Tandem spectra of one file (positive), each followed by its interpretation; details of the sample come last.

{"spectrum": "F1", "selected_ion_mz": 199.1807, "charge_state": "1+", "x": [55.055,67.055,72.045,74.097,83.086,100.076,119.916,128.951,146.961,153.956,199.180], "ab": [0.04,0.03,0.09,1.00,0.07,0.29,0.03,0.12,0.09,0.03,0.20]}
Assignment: Likely formula C11H22N2O ([M+H]+, ion C11H23N2O+). Class: Organic carbonic acids and derivatives. Elutes at 5.5 min.
Fragment ions: 199.180 = precursor; 100.076 = C5H10NO+; 83.086 = C6H11+; 74.097 = C4H12N+; 72.045 = C3H6NO+
Candidates for C11H22N2O [M+H]+, with the chance of each: 20% 3-cyclohexyl-1,1-diethylurea, CCN(CC)C(=O)NC1CCCCC1; 80% other

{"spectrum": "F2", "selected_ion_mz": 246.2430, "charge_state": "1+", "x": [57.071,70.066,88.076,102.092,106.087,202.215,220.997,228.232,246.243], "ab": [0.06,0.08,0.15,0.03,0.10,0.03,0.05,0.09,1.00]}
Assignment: Ion formula C14H32NO2+; adduct and structure open. Elutes at 5.7 min.
Fragment ions: 246.243 = precursor; 228.232 = C14H30NO+; 57.071 = C4H9+

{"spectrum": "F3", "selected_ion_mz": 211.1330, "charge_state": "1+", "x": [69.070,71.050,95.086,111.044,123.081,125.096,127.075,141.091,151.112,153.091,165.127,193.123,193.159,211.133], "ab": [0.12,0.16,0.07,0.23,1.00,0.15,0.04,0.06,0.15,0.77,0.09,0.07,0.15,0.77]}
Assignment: Ion formula C12H19O3+; adduct and structure open. Elutes at 6.0 min.
Fragment ions: 211.133 = precursor; 193.123 = C12H17O2+; 165.127 = C11H17O+; 153.091 = C9H13O2+; 151.112 = C10H15O+; 141.091 = C8H13O2+; 125.096 = C8H13O+; 123.081 = C8H11O+; 111.044 = C6H7O2+; 95.086 = C7H11+; 71.050 = C4H7O+; 69.070 = C5H9+

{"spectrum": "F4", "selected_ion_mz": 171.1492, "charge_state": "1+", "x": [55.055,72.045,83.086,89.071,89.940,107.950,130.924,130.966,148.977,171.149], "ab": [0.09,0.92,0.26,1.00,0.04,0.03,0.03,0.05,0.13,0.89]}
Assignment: Likely formula C9H18N2O ([M+H]+, ion C9H19N2O+). Elutes at 6.0 min.
Fragment ions: 171.149 = precursor; 89.071 = C3H9N2O+; 83.086 = C6H11+; 72.045 = C3H6NO+; 55.055 = C4H7+
Candidates for C9H18N2O [M+H]+, with the chance of each: 24% 3-Cyclohexyl-1,1-dimethylurea, CN(C)C(=O)NC1CCCCC1; 76% other

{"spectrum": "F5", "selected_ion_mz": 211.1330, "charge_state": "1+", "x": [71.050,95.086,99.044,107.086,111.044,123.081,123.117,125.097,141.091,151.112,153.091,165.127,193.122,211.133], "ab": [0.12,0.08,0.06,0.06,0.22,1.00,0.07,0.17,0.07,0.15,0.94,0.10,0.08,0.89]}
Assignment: Ion formula C12H19O3+; adduct and structure open. Elutes at 6.2 min.
Fragment ions: 211.133 = precursor; 193.122 = C12H17O2+; 165.127 = C11H17O+; 153.091 = C9H13O2+; 151.112 = C10H15O+; 141.091 = C8H13O2+; 125.097 = C8H13O+; 123.117 = C9H15+; 123.081 = C8H11O+; 111.044 = C6H7O2+; 107.086 = C8H11+; 99.044 = C5H7O2+; 95.086 = C7H11+; 71.050 = C4H7O+

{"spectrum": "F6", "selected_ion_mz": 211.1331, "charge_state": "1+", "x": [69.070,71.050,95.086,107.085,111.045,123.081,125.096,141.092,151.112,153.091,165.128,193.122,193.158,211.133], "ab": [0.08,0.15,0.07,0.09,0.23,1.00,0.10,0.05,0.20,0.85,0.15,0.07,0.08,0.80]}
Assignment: Ion formula C12H19O3+; adduct and structure open. Elutes at 6.3 min.
Fragment ions: 211.133 = precursor; 193.122 = C12H17O2+; 165.128 = C11H17O+; 153.091 = C9H13O2+; 151.112 = C10H15O+; 141.092 = C8H13O2+; 125.096 = C8H13O+; 123.081 = C8H11O+; 111.045 = C6H7O2+; 107.085 = C8H11+; 95.086 = C7H11+; 71.050 = C4H7O+; 69.070 = C5H9+

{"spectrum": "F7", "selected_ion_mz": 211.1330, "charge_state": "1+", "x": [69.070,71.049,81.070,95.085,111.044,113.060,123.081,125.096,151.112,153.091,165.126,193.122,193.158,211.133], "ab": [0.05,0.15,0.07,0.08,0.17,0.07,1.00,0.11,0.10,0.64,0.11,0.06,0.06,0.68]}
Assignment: Ion formula C12H19O3+; adduct and structure open. Elutes at 6.3 min.
Fragment ions: 211.133 = precursor; 153.091 = C9H13O2+; 151.112 = C10H15O+; 125.096 = C8H13O+; 123.081 = C8H11O+; 113.060 = C6H9O2+; 111.044 = C6H7O2+; 95.085 = C7H11+; 81.070 = C6H9+; 71.049 = C4H7O+; 69.070 = C5H9+

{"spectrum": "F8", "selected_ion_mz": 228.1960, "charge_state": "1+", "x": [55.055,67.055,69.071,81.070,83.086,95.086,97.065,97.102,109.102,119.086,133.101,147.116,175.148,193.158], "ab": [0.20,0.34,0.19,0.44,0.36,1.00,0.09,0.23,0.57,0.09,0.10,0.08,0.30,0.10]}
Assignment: Ion formula C13H26NO2+; adduct and structure open. Elutes at 7.4 min.
Fragment ions: 193.158 = C13H21O+; 175.148 = C13H19+; 147.116 = C11H15+; 133.101 = C10H13+; 119.086 = C9H11+; 109.102 = C8H13+; 97.102 = C7H13+; 97.065 = C6H9O+; 95.086 = C7H11+; 83.086 = C6H11+; 81.070 = C6H9+; 69.071 = C5H9+; 67.055 = C5H7+; 55.055 = C4H7+

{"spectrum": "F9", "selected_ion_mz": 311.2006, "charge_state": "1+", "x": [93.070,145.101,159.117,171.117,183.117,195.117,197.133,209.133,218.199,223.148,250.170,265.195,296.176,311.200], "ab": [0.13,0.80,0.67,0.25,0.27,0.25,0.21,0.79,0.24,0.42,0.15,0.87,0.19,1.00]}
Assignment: Ion formula C21H27O2+; adduct and structure open. Elutes at 7.5 min.
Fragment ions: 311.200 = precursor; 265.195 = C20H25+; 223.148 = C17H19+; 209.133 = C16H17+; 197.133 = C15H17+; 195.117 = C15H15+; 183.117 = C14H15+; 171.117 = C13H15+; 159.117 = C12H15+; 145.101 = C11H13+; 93.070 = C7H9+

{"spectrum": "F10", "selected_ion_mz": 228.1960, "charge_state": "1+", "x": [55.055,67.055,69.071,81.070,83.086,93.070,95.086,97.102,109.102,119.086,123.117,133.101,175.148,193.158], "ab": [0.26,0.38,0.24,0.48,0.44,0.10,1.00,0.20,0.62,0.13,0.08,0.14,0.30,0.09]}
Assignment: Ion formula C13H26NO2+; adduct and structure open. Class: Fatty Acyls. Elutes at 7.6 min.
Fragment ions: 193.158 = C13H21O+; 175.148 = C13H19+; 133.101 = C10H13+; 123.117 = C9H15+; 119.086 = C9H11+; 109.102 = C8H13+; 97.102 = C7H13+; 95.086 = C7H11+; 93.070 = C7H9+; 83.086 = C6H11+; 81.070 = C6H9+; 69.071 = C5H9+; 67.055 = C5H7+; 55.055 = C4H7+

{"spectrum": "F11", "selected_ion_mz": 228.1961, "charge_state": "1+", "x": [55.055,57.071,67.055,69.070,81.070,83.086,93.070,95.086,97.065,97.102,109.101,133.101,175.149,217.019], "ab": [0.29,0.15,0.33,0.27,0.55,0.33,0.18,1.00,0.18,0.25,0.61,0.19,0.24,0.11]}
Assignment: Ion formula C13H26NO2+; adduct and structure open. Elutes at 7.7 min.
Fragment ions: 175.149 = C13H19+; 133.101 = C10H13+; 109.101 = C8H13+; 97.102 = C7H13+; 97.065 = C6H9O+; 95.086 = C7H11+; 93.070 = C7H9+; 83.086 = C6H11+; 81.070 = C6H9+; 69.070 = C5H9+; 67.055 = C5H7+; 57.071 = C4H9+; 55.055 = C4H7+

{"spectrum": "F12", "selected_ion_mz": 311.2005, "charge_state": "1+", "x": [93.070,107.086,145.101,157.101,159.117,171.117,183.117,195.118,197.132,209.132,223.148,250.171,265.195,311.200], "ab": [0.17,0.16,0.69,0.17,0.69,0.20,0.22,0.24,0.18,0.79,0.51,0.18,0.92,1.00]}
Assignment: Ion formula C21H27O2+; adduct and structure open. Elutes at 8.0 min.
Fragment ions: 311.200 = precursor; 265.195 = C20H25+; 250.171 = C19H22+•; 223.148 = C17H19+; 209.132 = C16H17+; 197.132 = C15H17+; 195.118 = C15H15+; 183.117 = C14H15+; 171.117 = C13H15+; 159.117 = C12H15+; 157.101 = C12H13+; 145.101 = C11H13+; 107.086 = C8H11+; 93.070 = C7H9+

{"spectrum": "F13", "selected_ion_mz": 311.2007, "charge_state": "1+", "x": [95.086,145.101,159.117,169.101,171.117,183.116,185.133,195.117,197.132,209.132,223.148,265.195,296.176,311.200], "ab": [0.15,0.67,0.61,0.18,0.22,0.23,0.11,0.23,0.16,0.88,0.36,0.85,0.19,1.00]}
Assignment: Ion formula C21H27O2+; adduct and structure open. Elutes at 8.3 min.
Fragment ions: 311.200 = precursor; 265.195 = C20H25+; 223.148 = C17H19+; 209.132 = C16H17+; 195.117 = C15H15+; 185.133 = C14H17+; 183.116 = C14H15+; 171.117 = C13H15+; 169.101 = C13H13+; 159.117 = C12H15+; 145.101 = C11H13+; 95.086 = C7H11+

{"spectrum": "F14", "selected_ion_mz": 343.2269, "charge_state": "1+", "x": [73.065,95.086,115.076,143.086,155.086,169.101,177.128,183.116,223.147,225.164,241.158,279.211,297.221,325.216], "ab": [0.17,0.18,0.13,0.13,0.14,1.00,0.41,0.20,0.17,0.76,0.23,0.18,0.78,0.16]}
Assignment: Ion formula C22H31O3+; adduct and structure open. Elutes at 8.3 min.
Fragment ions: 325.216 = C22H29O2+; 297.221 = C21H29O+; 279.211 = C21H27+; 225.164 = C17H21+; 183.116 = C14H15+; 177.128 = C12H17O+; 169.101 = C13H13+; 155.086 = C12H11+; 143.086 = C11H11+; 115.076 = C6H11O2+; 95.086 = C7H11+; 73.065 = C4H9O+

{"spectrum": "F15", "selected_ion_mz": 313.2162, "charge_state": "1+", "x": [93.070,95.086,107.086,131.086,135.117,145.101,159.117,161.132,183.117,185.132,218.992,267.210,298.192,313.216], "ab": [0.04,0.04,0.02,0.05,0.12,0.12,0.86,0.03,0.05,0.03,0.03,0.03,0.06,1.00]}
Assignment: Ion formula C21H29O2+; adduct and structure open. Elutes at 9.1 min.
Fragment ions: 313.216 = precursor; 183.117 = C14H15+; 159.117 = C12H15+; 145.101 = C11H13+; 135.117 = C10H15+; 131.086 = C10H11+; 95.086 = C7H11+; 93.070 = C7H9+

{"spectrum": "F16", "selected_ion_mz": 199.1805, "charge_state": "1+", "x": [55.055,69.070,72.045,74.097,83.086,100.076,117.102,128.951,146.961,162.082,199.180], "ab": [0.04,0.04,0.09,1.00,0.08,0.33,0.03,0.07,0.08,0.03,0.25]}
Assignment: Likely formula C11H22N2O ([M+H]+, ion C11H23N2O+). Class: Organic carbonic acids and derivatives. Elutes at 9.3 min.
Fragment ions: 199.180 = precursor; 100.076 = C5H10NO+; 83.086 = C6H11+; 74.097 = C4H12N+; 72.045 = C3H6NO+; 55.055 = C4H7+
Candidates for C11H22N2O [M+H]+, with the chance of each: 20% 3-cyclohexyl-1,1-diethylurea, CCN(CC)C(=O)NC1CCCCC1; 80% other

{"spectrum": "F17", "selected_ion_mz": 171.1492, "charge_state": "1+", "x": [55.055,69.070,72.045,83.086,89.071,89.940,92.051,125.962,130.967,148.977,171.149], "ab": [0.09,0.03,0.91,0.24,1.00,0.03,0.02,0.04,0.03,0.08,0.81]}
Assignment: Likely formula C9H18N2O ([M+H]+, ion C9H19N2O+). Elutes at 9.3 min.
Fragment ions: 171.149 = precursor; 89.071 = C3H9N2O+; 83.086 = C6H11+; 72.045 = C3H6NO+; 55.055 = C4H7+
Candidates for C9H18N2O [M+H]+, with the chance of each: 24% 3-Cyclohexyl-1,1-dimethylurea, CN(C)C(=O)NC1CCCCC1; 76% other

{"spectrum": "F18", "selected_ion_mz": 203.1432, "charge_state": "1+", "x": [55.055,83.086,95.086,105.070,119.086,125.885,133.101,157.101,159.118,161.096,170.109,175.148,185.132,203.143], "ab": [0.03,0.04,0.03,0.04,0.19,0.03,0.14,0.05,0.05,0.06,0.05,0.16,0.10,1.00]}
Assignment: Ion formula C14H19O+; adduct and structure open. Elutes at 9.4 min.
Fragment ions: 203.143 = precursor; 185.132 = C14H17+; 175.148 = C13H19+; 170.109 = C13H14+•; 161.096 = C11H13O+; 159.118 = C12H15+; 157.101 = C12H13+; 133.101 = C10H13+; 119.086 = C9H11+; 105.070 = C8H9+; 95.086 = C7H11+; 83.086 = C6H11+; 55.055 = C4H7+

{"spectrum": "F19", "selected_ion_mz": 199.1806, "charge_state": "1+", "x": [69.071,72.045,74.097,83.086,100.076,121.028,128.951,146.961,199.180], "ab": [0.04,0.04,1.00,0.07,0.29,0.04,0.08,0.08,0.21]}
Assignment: Likely formula C11H22N2O ([M+H]+, ion C11H23N2O+). Class: Organic carbonic acids and derivatives. Elutes at 9.4 min.
Fragment ions: 199.180 = precursor; 100.076 = C5H10NO+; 83.086 = C6H11+; 74.097 = C4H12N+; 69.071 = C5H9+
Candidates for C11H22N2O [M+H]+, with the chance of each: 20% 3-cyclohexyl-1,1-diethylurea, CCN(CC)C(=O)NC1CCCCC1; 80% other

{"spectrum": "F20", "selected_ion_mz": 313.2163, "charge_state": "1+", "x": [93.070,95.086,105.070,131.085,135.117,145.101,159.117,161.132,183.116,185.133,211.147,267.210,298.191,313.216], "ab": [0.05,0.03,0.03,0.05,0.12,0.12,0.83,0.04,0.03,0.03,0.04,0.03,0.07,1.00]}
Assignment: Ion formula C21H29O2+; adduct and structure open. Elutes at 9.4 min.
Fragment ions: 313.216 = precursor; 161.132 = C12H17+; 159.117 = C12H15+; 145.101 = C11H13+; 135.117 = C10H15+; 131.085 = C10H11+; 93.070 = C7H9+

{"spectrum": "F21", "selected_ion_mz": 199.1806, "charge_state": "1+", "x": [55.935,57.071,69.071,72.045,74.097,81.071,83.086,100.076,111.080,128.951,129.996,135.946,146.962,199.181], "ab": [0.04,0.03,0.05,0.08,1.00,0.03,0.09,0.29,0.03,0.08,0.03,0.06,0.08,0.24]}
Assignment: Likely formula C11H22N2O ([M+H]+, ion C11H23N2O+). Class: Organic carbonic acids and derivatives. Elutes at 9.5 min.
Fragment ions: 199.181 = precursor; 100.076 = C5H10NO+; 83.086 = C6H11+; 74.097 = C4H12N+; 72.045 = C3H6NO+; 69.071 = C5H9+
Candidates for C11H22N2O [M+H]+, with the chance of each: 43% 3-cyclohexyl-1,1-diethylurea, CCN(CC)C(=O)NC1CCCCC1; 57% other

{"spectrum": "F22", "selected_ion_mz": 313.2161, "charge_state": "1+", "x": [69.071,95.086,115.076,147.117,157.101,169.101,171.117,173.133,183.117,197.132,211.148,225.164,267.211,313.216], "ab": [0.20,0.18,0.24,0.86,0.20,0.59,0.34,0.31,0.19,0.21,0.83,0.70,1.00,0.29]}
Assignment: Ion formula C21H29O2+; adduct and structure open. Class: Prenol lipids. Elutes at 9.5 min.
Fragment ions: 313.216 = precursor; 267.211 = C20H27+; 225.164 = C17H21+; 211.148 = C16H19+; 197.132 = C15H17+; 183.117 = C14H15+; 173.133 = C13H17+; 171.117 = C13H15+; 169.101 = C13H13+; 157.101 = C12H13+; 147.117 = C11H15+; 115.076 = C6H11O2+; 95.086 = C7H11+; 69.071 = C5H9+

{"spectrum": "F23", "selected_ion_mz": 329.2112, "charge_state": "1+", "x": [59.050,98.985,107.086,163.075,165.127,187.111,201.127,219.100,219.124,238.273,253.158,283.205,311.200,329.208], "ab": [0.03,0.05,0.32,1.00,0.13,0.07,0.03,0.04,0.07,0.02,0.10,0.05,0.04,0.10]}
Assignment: Ion formula C21H29O3+; adduct and structure open. Elutes at 9.6 min.
Fragment ions: 187.111 = C13H15O+; 165.127 = C11H17O+; 163.075 = C10H11O2+; 107.086 = C8H11+

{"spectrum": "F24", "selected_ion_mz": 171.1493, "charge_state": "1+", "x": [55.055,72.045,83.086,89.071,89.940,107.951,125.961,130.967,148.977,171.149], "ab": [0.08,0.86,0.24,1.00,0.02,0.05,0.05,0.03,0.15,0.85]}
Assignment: Likely formula C9H18N2O ([M+H]+, ion C9H19N2O+). Elutes at 9.6 min.
Fragment ions: 171.149 = precursor; 89.071 = C3H9N2O+; 83.086 = C6H11+; 72.045 = C3H6NO+; 55.055 = C4H7+
Candidates for C9H18N2O [M+H]+, with the chance of each: 24% 3-Cyclohexyl-1,1-dimethylurea, CN(C)C(=O)NC1CCCCC1; 76% other

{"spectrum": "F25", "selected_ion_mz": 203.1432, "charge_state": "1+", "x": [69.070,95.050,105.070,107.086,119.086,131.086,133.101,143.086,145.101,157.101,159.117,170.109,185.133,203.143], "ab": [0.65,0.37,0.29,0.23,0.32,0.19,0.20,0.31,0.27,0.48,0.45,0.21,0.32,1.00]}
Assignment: Ion formula C14H19O+; adduct and structure open. Elutes at 9.6 min.
Fragment ions: 203.143 = precursor; 185.133 = C14H17+; 170.109 = C13H14+•; 159.117 = C12H15+; 157.101 = C12H13+; 145.101 = C11H13+; 143.086 = C11H11+; 133.101 = C10H13+; 131.086 = C10H11+; 119.086 = C9H11+; 107.086 = C8H11+; 105.070 = C8H9+; 95.050 = C6H7O+; 69.070 = C5H9+

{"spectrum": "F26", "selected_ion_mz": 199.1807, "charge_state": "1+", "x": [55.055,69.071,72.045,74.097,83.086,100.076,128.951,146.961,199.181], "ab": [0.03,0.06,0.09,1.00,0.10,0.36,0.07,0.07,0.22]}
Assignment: Likely formula C11H22N2O ([M+H]+, ion C11H23N2O+). Class: Organic carbonic acids and derivatives. Elutes at 9.6 min.
Fragment ions: 199.181 = precursor; 100.076 = C5H10NO+; 83.086 = C6H11+; 74.097 = C4H12N+; 72.045 = C3H6NO+; 69.071 = C5H9+
Candidates for C11H22N2O [M+H]+, with the chance of each: 20% 3-cyclohexyl-1,1-diethylurea, CCN(CC)C(=O)NC1CCCCC1; 80% other

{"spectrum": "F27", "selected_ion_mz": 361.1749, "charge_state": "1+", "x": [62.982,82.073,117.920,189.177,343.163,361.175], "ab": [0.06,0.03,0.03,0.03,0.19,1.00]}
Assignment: Not annotated. Elutes at 9.7 min.

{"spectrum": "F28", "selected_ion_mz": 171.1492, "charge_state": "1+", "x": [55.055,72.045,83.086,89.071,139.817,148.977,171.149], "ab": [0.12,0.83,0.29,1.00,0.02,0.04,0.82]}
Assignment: Likely formula C9H18N2O ([M+H]+, ion C9H19N2O+). Elutes at 9.7 min.
Fragment ions: 171.149 = precursor; 89.071 = C3H9N2O+; 83.086 = C6H11+; 72.045 = C3H6NO+; 55.055 = C4H7+
Candidates for C9H18N2O [M+H]+, with the chance of each: 24% 3-Cyclohexyl-1,1-dimethylurea, CN(C)C(=O)NC1CCCCC1; 76% other

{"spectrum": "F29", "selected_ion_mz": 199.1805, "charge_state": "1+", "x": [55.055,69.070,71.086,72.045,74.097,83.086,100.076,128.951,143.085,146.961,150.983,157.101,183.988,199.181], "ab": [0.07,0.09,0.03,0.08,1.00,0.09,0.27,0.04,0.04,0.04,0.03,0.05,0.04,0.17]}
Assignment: Likely formula C11H22N2O ([M+H]+, ion C11H23N2O+). Class: Organic carbonic acids and derivatives. Elutes at 9.7 min.
Fragment ions: 199.181 = precursor; 100.076 = C5H10NO+; 83.086 = C6H11+; 74.097 = C4H12N+; 72.045 = C3H6NO+; 69.070 = C5H9+; 55.055 = C4H7+
Candidates for C11H22N2O [M+H]+, with the chance of each: 20% 3-cyclohexyl-1,1-diethylurea, CCN(CC)C(=O)NC1CCCCC1; 80% other

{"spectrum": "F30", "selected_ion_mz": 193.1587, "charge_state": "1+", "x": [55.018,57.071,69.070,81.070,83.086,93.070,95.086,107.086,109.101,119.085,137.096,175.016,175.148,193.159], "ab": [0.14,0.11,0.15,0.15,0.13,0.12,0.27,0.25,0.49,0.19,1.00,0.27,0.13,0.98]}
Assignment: Likely formula C13H20O ([M+H]+, ion C13H21O+). Elutes at 9.7 min.
Fragment ions: 193.159 = precursor; 175.148 = C13H19+; 137.096 = C9H13O+; 119.085 = C9H11+; 109.101 = C8H13+; 107.086 = C8H11+; 95.086 = C7H11+; 93.070 = C7H9+; 83.086 = C6H11+; 81.070 = C6H9+; 69.070 = C5H9+; 57.071 = C4H9+; 55.018 = C3H3O+
Candidates for C13H20O [M+H]+, with the chance of each: 29% beta-ionone, CC(=O)C=CC1=C(C)CCCC1(C)C; 4% 2-methyl-3-(2,6,6-trimethylcyclohex-2-en-1-yl)prop-2-enal, CC(C=O)=CC1C(C)=CCCC1(C)C; 4% 3a,6-dimethyl-6a-propan-2-yl-3,4-dihydro-1H-pentalen-2-one, CC1=CCC2(C)CC(=O)CC12C(C)C; 3% CC(C)=C1CCC2(C)CC(=O)CC12C; 60% other

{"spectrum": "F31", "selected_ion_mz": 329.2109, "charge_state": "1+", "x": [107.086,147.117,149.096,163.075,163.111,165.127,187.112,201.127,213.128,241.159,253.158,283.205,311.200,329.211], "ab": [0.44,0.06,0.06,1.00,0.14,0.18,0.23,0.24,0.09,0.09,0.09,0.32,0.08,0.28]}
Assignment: Ion formula C21H29O3+; adduct and structure open. Elutes at 9.7 min.
Fragment ions: 329.211 = precursor; 311.200 = C21H27O2+; 283.205 = C20H27O+; 253.158 = C18H21O+; 241.159 = C17H21O+; 213.128 = C15H17O+; 201.127 = C14H17O+; 187.112 = C13H15O+; 165.127 = C11H17O+; 163.075 = C10H11O2+; 149.096 = C10H13O+; 147.117 = C11H15+; 107.086 = C8H11+

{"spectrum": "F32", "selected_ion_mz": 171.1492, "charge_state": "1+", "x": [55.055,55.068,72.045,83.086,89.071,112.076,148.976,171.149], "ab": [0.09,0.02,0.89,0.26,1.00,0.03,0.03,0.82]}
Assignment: Likely formula C9H18N2O ([M+H]+, ion C9H19N2O+). Elutes at 9.8 min.
Fragment ions: 171.149 = precursor; 89.071 = C3H9N2O+; 83.086 = C6H11+; 72.045 = C3H6NO+; 55.055 = C4H7+
Candidates for C9H18N2O [M+H]+, with the chance of each: 24% 3-Cyclohexyl-1,1-dimethylurea, CN(C)C(=O)NC1CCCCC1; 76% other

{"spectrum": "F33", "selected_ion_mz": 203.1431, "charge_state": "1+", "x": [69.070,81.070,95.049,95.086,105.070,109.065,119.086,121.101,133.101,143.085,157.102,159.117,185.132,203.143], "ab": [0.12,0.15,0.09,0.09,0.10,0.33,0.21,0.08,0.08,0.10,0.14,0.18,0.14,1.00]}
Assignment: Ion formula C14H19O+; adduct and structure open. Elutes at 9.8 min.
Fragment ions: 203.143 = precursor; 185.132 = C14H17+; 159.117 = C12H15+; 157.102 = C12H13+; 143.085 = C11H11+; 133.101 = C10H13+; 121.101 = C9H13+; 119.086 = C9H11+; 109.065 = C7H9O+; 105.070 = C8H9+; 95.086 = C7H11+; 95.049 = C6H7O+; 81.070 = C6H9+; 69.070 = C5H9+

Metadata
MS platform: Q Exactive HF
Sample: run type: blank
Title: Optimization of Solid Phase Extraction for non-targeted LC-MS/MS analysis of river dissolved organic matter
